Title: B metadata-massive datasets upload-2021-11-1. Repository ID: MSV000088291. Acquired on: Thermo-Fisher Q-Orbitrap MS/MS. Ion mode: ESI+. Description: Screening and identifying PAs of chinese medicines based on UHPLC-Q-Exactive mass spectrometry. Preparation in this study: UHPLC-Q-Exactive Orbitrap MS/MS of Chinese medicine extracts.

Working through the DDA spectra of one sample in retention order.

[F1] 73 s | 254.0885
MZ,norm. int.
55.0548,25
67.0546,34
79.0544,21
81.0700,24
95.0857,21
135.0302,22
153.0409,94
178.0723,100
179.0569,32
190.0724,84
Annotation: C9H12N5O4+; most likely C9H11N5O4 as [M+H]+. No structure assigned.
Possible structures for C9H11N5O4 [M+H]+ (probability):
- O=C(O)C(O)CCNc1nc2nc[nH]c2c(=O)[nH]1 (in silico) (0.13)
- O=C(O)C(CCO)N=c1nc(O)c2nc[nH]c2[nH]1 (in silico) (0.06)
- something else (0.81)
Peak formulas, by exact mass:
- 190.0724 C8H8N5O+
- 179.0569 C7H7N4O2+
- 178.0723 C7H8N5O+
- 153.0409 C5H5N4O2+
- 135.0302 C5H3N4O+
- 81.0700 C6H9+
- 79.0544 C6H7+
- 67.0546 C5H7+
- 55.0548 C4H7+

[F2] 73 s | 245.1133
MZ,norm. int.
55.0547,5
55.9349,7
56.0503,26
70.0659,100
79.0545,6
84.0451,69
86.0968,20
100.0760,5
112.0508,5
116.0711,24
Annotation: C10H17N2O5+; most likely C10H16N2O5 as [M+H]+. No structure assigned.
Possible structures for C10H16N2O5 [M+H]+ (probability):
- Glu-Pro, NC(CCC(=O)O)C(=O)N1CCCC1C(=O)O (0.41)
- gamma-Glutamylproline, NC(CCC(=O)N1CCCC1C(=O)O)C(=O)O (0.04)
- something else (0.55)
Peak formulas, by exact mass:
- 116.0711 C5H10NO2+
- 100.0760 C5H10NO+
- 86.0968 C5H12N+
- 84.0451 C4H6NO+
- 79.0545 C6H7+
- 70.0659 C4H8N+
- 56.0503 C3H6N+
- 55.0547 C4H7+

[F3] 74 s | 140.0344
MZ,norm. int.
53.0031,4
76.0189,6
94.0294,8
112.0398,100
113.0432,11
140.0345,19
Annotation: C6H6NO3+; most likely C6H5NO3 as [M+H]+. No structure assigned.
Possible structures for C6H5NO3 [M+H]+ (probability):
- 5-Hydroxypicolinic acid, O=C(O)c1ccc(O)cn1 (0.47)
- (5-hydroxy-2-pyridinyl) formate, O=COc1ccc(O)cn1 (0.05)
- something else (0.48)
Peak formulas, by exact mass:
- 140.0345 C6H6NO3+ precursor
- 112.0398 C5H6NO2+
- 94.0294 C5H4NO+
